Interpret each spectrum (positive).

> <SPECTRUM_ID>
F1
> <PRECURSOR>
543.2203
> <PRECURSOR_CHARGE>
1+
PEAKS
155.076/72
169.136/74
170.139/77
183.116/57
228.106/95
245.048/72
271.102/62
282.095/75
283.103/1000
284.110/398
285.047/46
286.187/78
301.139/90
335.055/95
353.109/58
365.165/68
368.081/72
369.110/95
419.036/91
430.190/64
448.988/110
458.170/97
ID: Ion formula C28H32N4NaO6+; adduct and structure open. Another ion of the same compound would help confirm this. Confidence 0.98. tR 1.5 min.
Peaks:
- 183.116: C14H15+
- 245.048: C5H10N4NaO6+
- 284.110: C11H19NNaO6+
- 285.047: C12H10N2NaO5+
- 353.109: C17H18N2NaO5+

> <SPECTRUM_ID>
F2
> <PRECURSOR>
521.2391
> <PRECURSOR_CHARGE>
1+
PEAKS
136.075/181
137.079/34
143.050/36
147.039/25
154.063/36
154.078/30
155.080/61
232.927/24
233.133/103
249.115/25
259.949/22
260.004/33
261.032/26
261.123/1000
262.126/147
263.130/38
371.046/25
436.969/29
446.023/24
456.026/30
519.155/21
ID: Ion formula C28H33N4O6+; adduct and structure open. Likely class: Carboxylic acids and derivatives. Confidence 1.00. tR 1.5 min.
Peaks:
- 136.075: C8H10NO+
- 233.133: C18H17+
- 261.123: C14H17N2O3+

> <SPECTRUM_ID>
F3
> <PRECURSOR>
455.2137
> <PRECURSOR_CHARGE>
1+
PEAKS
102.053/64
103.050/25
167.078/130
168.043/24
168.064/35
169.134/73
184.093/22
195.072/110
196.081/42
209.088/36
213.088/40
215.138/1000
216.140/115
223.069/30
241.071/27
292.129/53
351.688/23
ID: Likely formula C20H30N4O8 ([M+H]+, ion C20H31N4O8+). Likely class: Polypeptides. Confidence 0.93. tR 2.2 min.
Peaks:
- 169.134: C9H17N2O+
- 195.072: C4H11N4O5+
- 196.081: C6H14NO6+
- 215.138: C10H19N2O3+
- 292.129: C14H18N3O4+
Candidates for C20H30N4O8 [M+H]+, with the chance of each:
- CC(C)C(NC(=O)C1CCCN1C(=O)C(CCC(=O)O)NC(=O)C1CCC(=O)N1)C(=O)O (in silico): 0.22
- none of these: 0.78

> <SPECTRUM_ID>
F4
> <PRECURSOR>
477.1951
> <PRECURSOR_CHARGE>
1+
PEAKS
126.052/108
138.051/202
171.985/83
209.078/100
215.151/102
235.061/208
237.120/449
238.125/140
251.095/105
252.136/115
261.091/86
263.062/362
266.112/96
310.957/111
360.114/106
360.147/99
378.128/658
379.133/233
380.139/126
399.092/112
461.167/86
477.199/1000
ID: Likely formula C20H30N4O8 ([M+Na]+, ion C20H30N4NaO8+). Likely class: Polypeptides. Another ion of the same compound would help confirm this. Confidence 0.91. tR 2.3 min.
Peaks:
- 171.985: C3H3NNaO6+
- 251.095: C5H16N4NaO6+
- 261.091: C18H13O2+
- 360.114: C15H19N3NaO6+
- 380.139: C15H23N3NaO7+
- 461.167: C19H26N4NaO8+
- 477.199: precursor

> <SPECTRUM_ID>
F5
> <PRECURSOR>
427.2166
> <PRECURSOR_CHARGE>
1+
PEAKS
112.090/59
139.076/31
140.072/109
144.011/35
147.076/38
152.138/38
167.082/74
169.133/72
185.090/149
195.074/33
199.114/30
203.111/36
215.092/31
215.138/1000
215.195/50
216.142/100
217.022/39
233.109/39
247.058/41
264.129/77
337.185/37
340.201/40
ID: Ion formula C19H31N4O7+; adduct and structure open. Confidence 0.90. tR 2.3 min.
Peaks:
- 140.072: C7H10NO2+
- 167.082: C8H11N2O2+
- 169.133: C9H17N2O+
- 215.138: C10H19N2O3+
- 247.058: C8H11N2O7+
Candidates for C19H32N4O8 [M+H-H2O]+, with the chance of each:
- CC(C)C(NC(=O)C1CCCN1C(=O)C(NC(=O)C(N)CCC(=O)O)C(C)O)C(=O)O (in silico): 0.17
- none of these: 0.83

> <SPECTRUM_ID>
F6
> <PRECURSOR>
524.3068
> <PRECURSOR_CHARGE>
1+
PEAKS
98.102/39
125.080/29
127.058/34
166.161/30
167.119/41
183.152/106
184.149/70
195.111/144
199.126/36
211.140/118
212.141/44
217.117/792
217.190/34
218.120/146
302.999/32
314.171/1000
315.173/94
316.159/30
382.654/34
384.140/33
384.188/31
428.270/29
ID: Likely formula C25H41N5O7 ([M+H]+, ion C25H42N5O7+). Likely class: Polypeptides. Confidence 0.95. tR 2.5 min.
Peaks:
- 167.119: C9H15N2O+
- 211.140: C6H19N4O4+
- 217.117: C9H17N2O4+
- 314.171: C14H24N3O5+
Candidates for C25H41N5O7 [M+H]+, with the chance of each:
- CCC(C)C(NC(=O)C1CCCN1)C(=O)N1CCCC1C(=O)N1CCCC1C(=O)NC(C(=O)O)C(C)O (in silico): 0.16
- CC(C)CC(NC(=O)C1CCCN1)C(=O)N1CCCC1C(=O)N1CCCC1C(=O)NC(C(=O)O)C(C)O (in silico): 0.08
- none of these: 0.76

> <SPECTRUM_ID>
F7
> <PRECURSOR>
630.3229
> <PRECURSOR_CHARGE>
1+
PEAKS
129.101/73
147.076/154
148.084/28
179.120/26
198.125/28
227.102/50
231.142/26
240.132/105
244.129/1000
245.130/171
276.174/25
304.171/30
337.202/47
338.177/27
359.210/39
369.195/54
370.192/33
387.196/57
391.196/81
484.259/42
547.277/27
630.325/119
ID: Likely formula C30H43N7O8 ([M+H]+, ion C30H44N7O8+). Likely class: Polypeptides. Confidence 0.94. tR 2.7 min.
Peaks:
- 147.076: C5H11N2O3+
- 630.325: precursor
Candidates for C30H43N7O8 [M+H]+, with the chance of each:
- NCCCCC(NC(=O)C1CCC(=O)N1)C(=O)NC(Cc1ccccc1)C(=O)N1CCCC1C(=O)NC(CCC(N)=O)C(=O)O (in silico): 0.23
- none of these: 0.77

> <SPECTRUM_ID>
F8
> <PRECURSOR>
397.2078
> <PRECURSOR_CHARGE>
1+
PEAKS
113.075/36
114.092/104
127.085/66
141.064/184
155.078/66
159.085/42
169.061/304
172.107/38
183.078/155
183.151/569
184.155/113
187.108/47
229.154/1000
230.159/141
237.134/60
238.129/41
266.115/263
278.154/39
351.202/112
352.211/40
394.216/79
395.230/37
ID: Likely formula C18H28N4O6 ([M+H]+, ion C18H29N4O6+). Likely class: Polypeptides. Confidence 0.93. tR 2.8 min.
Peaks:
- 114.092: C6H12NO+
- 141.064: C6H9N2O2+
- 169.061: C7H9N2O3+
- 183.151: C10H19N2O+
- 187.108: C8H15N2O3+
- 229.154: C11H21N2O3+
- 238.129: C9H20NO6+
- 266.115: C12H16N3O4+
- 351.202: C17H27N4O4+
Candidates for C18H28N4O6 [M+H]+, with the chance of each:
- CCC(C)C(NC(=O)C1CCCN1C(=O)CNC(=O)C1CCC(=O)N1)C(=O)O (in silico): 0.12
- CC(C)CC(NC(=O)C1CCCN1C(=O)CNC(=O)C1CCC(=O)N1)C(=O)O (in silico): 0.06
- none of these: 0.82

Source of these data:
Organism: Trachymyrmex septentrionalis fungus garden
Mass spectrometer: maXis
Extract: dichloromethane-methanol 2:1
Latitude and longitude as deposited: 34.92 N, 79.35 W
Material: fungus garden
Method: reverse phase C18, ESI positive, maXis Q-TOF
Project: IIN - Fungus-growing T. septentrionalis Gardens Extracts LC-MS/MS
